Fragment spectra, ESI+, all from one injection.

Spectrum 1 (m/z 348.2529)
[57.0694:15.8] <C4H9+>
[71.0857:20.1] <C5H11+>
[80.9475:12.2]
[93.0699:10.1]
[93.0891:6.7]
[95.0852:7.4] <C7H11+>
[120.0815:100.0] <C8H10N+>
[121.0831:9.9]
[166.0871:37.9] <C9H12NO2+>
[183.0969:7.9]
What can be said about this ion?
Formula C21H33NO3, ion [M+H]+. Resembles N-Dodecanoylphenylalanine (CCCCCCCCCCCC(=O)NC(Cc1ccccc1)C(=O)O) but not peak for peak; possibly an isomer. Chain isomers are possible. Retention 17.0 min.

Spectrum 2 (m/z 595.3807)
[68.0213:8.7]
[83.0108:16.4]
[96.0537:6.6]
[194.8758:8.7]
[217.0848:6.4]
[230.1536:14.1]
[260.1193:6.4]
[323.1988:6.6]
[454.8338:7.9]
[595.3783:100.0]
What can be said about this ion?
Unassigned. Retention 17.4 min.

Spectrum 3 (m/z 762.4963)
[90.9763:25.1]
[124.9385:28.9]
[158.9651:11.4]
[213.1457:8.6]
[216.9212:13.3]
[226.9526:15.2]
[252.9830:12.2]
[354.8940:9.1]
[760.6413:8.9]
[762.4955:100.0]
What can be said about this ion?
Not annotated. Retention 20.9 min.

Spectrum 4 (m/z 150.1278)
[77.0392:20.0] <C6H5+>
[91.0581:13.8]
[105.0566:11.8]
[107.0740:33.0] <C7H9N+•>
[108.9001:23.1]
[122.0963:18.0] <C8H12N+>
[134.0965:55.8] <C9H12N+>
[135.1041:65.9] <C9H13N+•>
[136.1046:10.7]
[150.1280:100.0] <precursor>
What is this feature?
The ion is C10H16N+. Retention 24.9 min.

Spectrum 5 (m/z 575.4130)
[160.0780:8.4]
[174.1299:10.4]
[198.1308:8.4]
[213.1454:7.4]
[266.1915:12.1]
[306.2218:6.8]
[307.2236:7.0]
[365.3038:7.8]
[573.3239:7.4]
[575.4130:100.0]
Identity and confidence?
Unknown. Retention 26.5 min.

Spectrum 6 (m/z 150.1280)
[79.0542:7.1] <C6H7+>
[92.0531:6.7]
[93.0698:8.3] <C7H9+>
[106.0639:9.6]
[108.8991:21.2]
[120.0804:11.0] <C8H10N+>
[122.0973:19.1] <C8H12N+>
[134.0966:26.1] <C9H12N+>
[135.1039:32.7] <C9H13N+•>
[150.1279:100.0] <precursor>
Identity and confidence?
The ion is C10H16N+. Retention 25.7 min.

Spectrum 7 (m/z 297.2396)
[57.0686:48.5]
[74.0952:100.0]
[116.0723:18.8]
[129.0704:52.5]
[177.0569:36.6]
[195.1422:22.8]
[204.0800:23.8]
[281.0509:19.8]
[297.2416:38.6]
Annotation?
Not annotated. Retention 18.0 min.

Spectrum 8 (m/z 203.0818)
[54.0325:24.8]
[90.0854:14.1]
[102.0344:12.5] <C7H4N+>
[106.0680:12.5]
[117.0507:15.1]
[129.0602:10.6]
[130.0475:20.9]
[167.0616:11.6]
[185.0717:100.0] <C11H9N2O+>
[203.0822:30.2] <precursor>
What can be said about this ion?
C11H11N2O2+; most likely C11H10N2O2 as [M+H]+. No structure assigned. Retention 19.1 min.
Ranked candidates for C11H10N2O2 [M+H]+: Vasicinone, O=c1c2ccccc2nc2n1CCC2O (0.39); 3-[(1-oxidopyrimidin-1-ium-5-yl)methyl]phenol, [O-][n+]1cncc(Cc2cccc(O)c2)c1 (0.03); not listed (0.58)

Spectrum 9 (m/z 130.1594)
[46.0631:31.9]
[57.0692:11.1] <C4H9+>
[62.0520:6.4]
[70.0643:10.1]
[74.0966:9.9] <C4H12N+>
[84.0909:7.2]
[88.1115:100.0] <C5H14N+>
[89.1154:7.2]
[90.0109:5.9]
[130.1600:60.5] <precursor>
Annotation?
The ion is C8H20N+. Retention 20.4 min.

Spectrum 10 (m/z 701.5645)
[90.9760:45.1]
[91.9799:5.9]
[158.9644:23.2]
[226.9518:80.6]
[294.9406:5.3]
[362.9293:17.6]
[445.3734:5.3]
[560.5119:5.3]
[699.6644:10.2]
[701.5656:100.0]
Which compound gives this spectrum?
No confident match or formula. Retention 23.8 min.

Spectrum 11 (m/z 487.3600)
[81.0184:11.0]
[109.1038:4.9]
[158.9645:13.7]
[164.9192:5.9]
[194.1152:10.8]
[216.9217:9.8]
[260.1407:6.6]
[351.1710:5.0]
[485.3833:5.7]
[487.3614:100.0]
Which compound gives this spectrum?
Not annotated. Retention 23.5 min.

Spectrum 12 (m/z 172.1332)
[55.0538:25.5] <C4H7+>
[57.0330:9.9] <C3H5O+>
[59.0490:9.3] <C3H7O+>
[67.0536:72.6] <C5H7+>
[79.0527:7.7]
[81.0694:7.5] <C6H9+>
[95.0855:8.9] <C7H11+>
[109.1017:100.0] <C8H13+>
[110.1057:8.0]
[155.1072:12.6] <C9H15O2+>
What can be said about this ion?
The ion is C9H18NO2+. Retention 17.8 min.

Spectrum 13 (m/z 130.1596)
[46.0640:17.7]
[57.0699:18.8] <C4H9+>
[70.0736:8.9]
[84.0810:31.0]
[88.1115:100.0] <C5H14N+>
[89.1149:18.1]
[130.1591:92.6] <precursor>
Annotation?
The ion is C8H20N+. Retention 19.9 min.

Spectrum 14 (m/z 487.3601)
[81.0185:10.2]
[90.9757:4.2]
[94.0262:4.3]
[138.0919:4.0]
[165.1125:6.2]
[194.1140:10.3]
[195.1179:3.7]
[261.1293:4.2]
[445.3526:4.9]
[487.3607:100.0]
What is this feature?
Unknown. Retention 25.6 min.

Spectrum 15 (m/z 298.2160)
[130.0655:4.1] <C9H8N+>
[143.0727:2.0]
[145.0522:4.2]
[158.0599:3.5] <C10H8NO+>
[159.0678:20.7] <C10H9NO+•>
[160.0721:3.1]
[172.0757:58.2] <C11H10NO+>
[173.0786:6.0]
[184.0759:2.2]
[298.2165:100.0] <precursor>
Identity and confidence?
C20H28NO+; most likely C20H27NO as [M+H]+. No structure assigned. Retention 15.6 min.
Ranked candidates for C20H27NO [M+H]+: 2-[(Z)-undec-4-enyl]-1H-quinolin-4-one, CCCCCCC=CCCCc1cc(=O)c2ccccc2[nH]1 (0.22); not listed (0.78)

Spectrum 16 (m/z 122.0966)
[51.0215:4.1]
[67.0525:3.5]
[77.0371:3.9]
[79.0541:14.5] <C6H7+>
[81.0703:8.9] <C6H9+>
[105.0448:3.8]
[105.0555:4.3]
[106.0662:11.6] <C7H8N+>
[120.0806:5.5]
[122.0969:100.0] <precursor>
What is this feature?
The ion is C8H12N+. Retention 26.7 min.

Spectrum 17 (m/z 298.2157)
[55.0552:12.4] <C4H7+>
[71.0514:11.6]
[93.0699:10.1] <C7H9+>
[130.0697:9.5]
[159.0682:75.4] <C10H9NO+•>
[170.9263:9.0]
[172.0751:47.9] <C11H10NO+>
[173.0821:13.2]
[184.0773:18.2]
[298.2165:100.0] <precursor>
Annotation?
C20H28NO+; most likely C20H27NO as [M+H]+. No structure assigned. Likely class: Quinolines and derivatives. Retention 16.3 min.
Ranked candidates for C20H27NO [M+H]+: 2-undec-3-enyl-1H-quinolin-4-one, CCCCCCCC=CCCc1cc(=O)c2ccccc2[nH]1 (0.17); 2-[(Z)-undec-4-enyl]-1H-quinolin-4-one, CCCCCCC=CCCCc1cc(=O)c2ccccc2[nH]1 (0.11); not listed (0.72)

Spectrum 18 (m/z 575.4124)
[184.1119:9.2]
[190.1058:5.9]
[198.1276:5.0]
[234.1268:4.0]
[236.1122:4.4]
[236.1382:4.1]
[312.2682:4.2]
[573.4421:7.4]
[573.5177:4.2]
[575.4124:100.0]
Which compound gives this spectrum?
No confident match or formula. Retention 24.8 min.

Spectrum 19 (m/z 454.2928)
[57.0693:21.5] <C4H9+>
[69.0697:5.6] <C5H9+>
[85.0998:8.2]
[109.0997:6.1]
[142.0252:5.4]
[239.2350:7.1]
[257.2495:13.8]
[282.2785:6.7] <C18H36NO+>
[313.2738:100.0] <C19H37O3+>
[314.2754:18.7]
Annotation?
Level 3: LPE 16:0 | C21H44NO7P | [M+H]+. Retention 16.3 min.

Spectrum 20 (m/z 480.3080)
[55.0538:12.4] <C4H7+>
[62.0593:56.4] <C2H8NO+>
[69.0689:15.2]
[98.9837:24.3] <H4O4P+>
[142.0249:7.4]
[173.0221:9.5]
[216.0629:21.4] <C5H15NO6P+>
[308.2953:17.2] <C20H38NO+>
[339.2896:100.0] <C21H39O3+>
[340.2936:22.4]
What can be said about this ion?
Level 3: LPE 18:1 | C23H46NO7P | [M+H]+. Retention 17.0 min.

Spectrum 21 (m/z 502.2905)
[57.0689:5.9]
[69.0681:4.9]
[120.9660:10.0]
[145.9975:9.8] <C2H6NNaO3P+>
[195.0031:7.9] <C3H9NaO6P+>
[441.2368:13.5] <C21H39NaO6P+>
[442.2426:6.9]
[459.2489:100.0] <C21H41NaO7P+>
[460.2519:17.7]
[502.2895:19.3] <precursor>
What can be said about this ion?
C23H46NNaO7P+; most likely C23H46NO7P as [M+Na]+. No structure assigned. Likely class: Glycerophospholipids. Retention 17.1 min.

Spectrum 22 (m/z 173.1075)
[55.0541:6.0] <C4H7+>
[67.0536:10.1] <C5H7+>
[91.0536:11.3] <C7H7+>
[106.0644:11.7] <C7H8N+>
[109.1012:10.7]
[111.0853:6.3]
[144.0690:32.1] <C9H8N2+•>
[155.1051:6.1]
[156.0808:6.7] <C11H10N+>
[173.1078:100.0] <precursor>
What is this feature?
The ion is C11H13N2+. Retention 21.0 min.

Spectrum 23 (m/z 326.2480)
[98.9834:4.4]
[159.0676:22.4] <C10H9NO+•>
[160.0722:3.7]
[172.0760:70.9] <C11H10NO+>
[173.0804:11.8]
[183.0683:3.3]
[184.0737:4.1]
[186.0910:5.1] <C12H12NO+>
[214.1231:3.9] <C14H16NO+>
[326.2481:100.0] <precursor>
What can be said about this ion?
C22H32NO+; most likely C22H31NO as [M+H]+. No structure assigned. Likely class: Quinolines and derivatives. Retention 17.1 min.
Ranked candidates for C22H31NO [M+H]+: 2-[(E)-tridec-4-enyl]-1H-quinolin-4-one, CCCCCCCCC=CCCCc1cc(=O)c2ccccc2[nH]1 (0.30); not listed (0.70)

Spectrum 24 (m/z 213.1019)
[115.0538:13.8] <C9H7+>
[118.0650:10.0] <C8H8N+>
[144.0817:12.3] <C10H10N+>
[155.0630:7.2]
[169.0760:49.5] <C11H9N2+>
[170.0836:16.7] <C11H10N2+•>
[171.0869:7.9]
[181.0829:6.8]
[198.0781:39.6] <C12H10N2O+•>
[213.1017:100.0] <precursor>
What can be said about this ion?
Formula C13H12N2O, ion [M+H]+. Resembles Harmine (COc1ccc2c(c1)[nH]c1c(C)nccc12) but not peak for peak; possibly an isomer. Retention 23.2 min.

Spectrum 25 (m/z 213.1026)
[125.0467:9.0]
[128.0523:7.8]
[129.0582:8.8]
[155.0600:22.9] <C10H7N2+>
[168.0656:14.8]
[169.0755:87.0] <C11H9N2+>
[170.0835:98.4] <C11H10N2+•>
[171.0815:10.8]
[198.0788:44.6] <C12H10N2O+•>
[213.1024:100.0] <precursor>
Annotation?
Formula C13H12N2O, ion [M+H]+. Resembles Harmine (c1(OC)ccc2c(c1)[nH]c1c(C)nccc12) but not peak for peak; possibly an isomer. Retention 22.4 min.

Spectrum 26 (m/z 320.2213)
[45.0323:4.2]
[57.0697:11.6] <C4H9+>
[71.0850:8.5] <C5H11+>
[91.0534:6.4]
[95.0854:4.4] <C7H11+>
[103.0554:14.7]
[120.0816:100.0] <C8H10N+>
[137.1323:3.9]
[149.0593:4.3] <C9H9O2+>
[166.0866:26.9] <C9H12NO2+>
Which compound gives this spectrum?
Level 3: C19H29NO3 | [M+H]+ | Phe-C10:0 or isomer | CCCCCCCCCC(=O)NC(Cc1ccccc1)C(=O)O. Retention 15.4 min.

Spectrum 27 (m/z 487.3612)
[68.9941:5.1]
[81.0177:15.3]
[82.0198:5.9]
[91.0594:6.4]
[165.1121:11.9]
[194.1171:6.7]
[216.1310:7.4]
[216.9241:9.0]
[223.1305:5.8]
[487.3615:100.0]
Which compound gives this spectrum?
Unassigned. Retention 26.8 min.

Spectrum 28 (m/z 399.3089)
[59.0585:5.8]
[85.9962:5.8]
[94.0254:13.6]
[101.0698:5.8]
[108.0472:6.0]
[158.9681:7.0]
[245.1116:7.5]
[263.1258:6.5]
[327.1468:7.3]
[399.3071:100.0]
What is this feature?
No annotation. Retention 26.3 min.

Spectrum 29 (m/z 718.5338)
[55.0526:5.0]
[57.0691:6.4] <C4H9+>
[69.0685:9.8]
[71.0841:15.3]
[81.0707:4.4] <C6H9+>
[95.0859:4.5] <C7H11+>
[109.1008:8.5] <C8H13+>
[577.5179:100.0] <C37H69O4+>
[578.5209:43.8]
[579.5285:12.6]
Identity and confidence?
Lipid: PE 34:1 (C39H76NO8P, [M+H]+). Retention 19.4 min.

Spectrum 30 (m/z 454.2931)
[57.0698:14.3] <C4H9+>
[62.0597:29.9] <C2H8NO+>
[95.0867:8.3]
[98.9854:12.1]
[124.0166:6.6] <C2H7NO3P+>
[155.0107:12.5] <C3H8O5P+>
[198.0565:7.6]
[282.2786:11.3] <C18H36NO+>
[313.2736:100.0] <C19H37O3+>
[314.2780:21.2]
Which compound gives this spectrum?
Fragments are those of a lysophosphatidylethanolamine. Mass fits LPE 16:0, C21H44NO7P, as [M+H]+. The spectrum gives chain length, not branching or attachment site. Retention 16.7 min.

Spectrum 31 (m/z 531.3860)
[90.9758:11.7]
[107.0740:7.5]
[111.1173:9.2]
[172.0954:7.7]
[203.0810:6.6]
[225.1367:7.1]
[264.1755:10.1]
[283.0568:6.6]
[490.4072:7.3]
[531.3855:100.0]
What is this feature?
No confident match or formula. Retention 24.9 min.

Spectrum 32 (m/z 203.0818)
[116.9769:9.5]
[128.0493:10.5] <C9H6N+>
[130.0082:4.7]
[157.0780:7.6]
[160.9839:5.8]
[166.9598:6.1]
[167.0621:5.1]
[185.0712:100.0] <C11H9N2O+>
[186.0744:10.7]
[203.0810:46.6] <precursor>
Which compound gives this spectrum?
C11H11N2O2+; most likely C11H10N2O2 as [M+H]+. No structure assigned. Retention 29.3 min.
Ranked candidates for C11H10N2O2 [M+H]+: Vasicinone, O=c1c2ccccc2nc2n1CCC2O (0.26); not listed (0.74)

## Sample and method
Source: Pseudomonas aeruginosa
MS platform: timsTOF Pro
Preparation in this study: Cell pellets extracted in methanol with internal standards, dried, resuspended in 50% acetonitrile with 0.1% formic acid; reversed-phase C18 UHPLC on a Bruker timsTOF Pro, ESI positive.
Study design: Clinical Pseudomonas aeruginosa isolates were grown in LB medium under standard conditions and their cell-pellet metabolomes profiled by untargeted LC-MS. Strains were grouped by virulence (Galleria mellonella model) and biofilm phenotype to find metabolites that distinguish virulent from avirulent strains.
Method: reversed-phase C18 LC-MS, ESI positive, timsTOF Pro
Strain: isolate CH2860
Time: grown to OD600 about 2
Medium: LB medium
Extract: methanol
Material: bacterial cell pellet
Data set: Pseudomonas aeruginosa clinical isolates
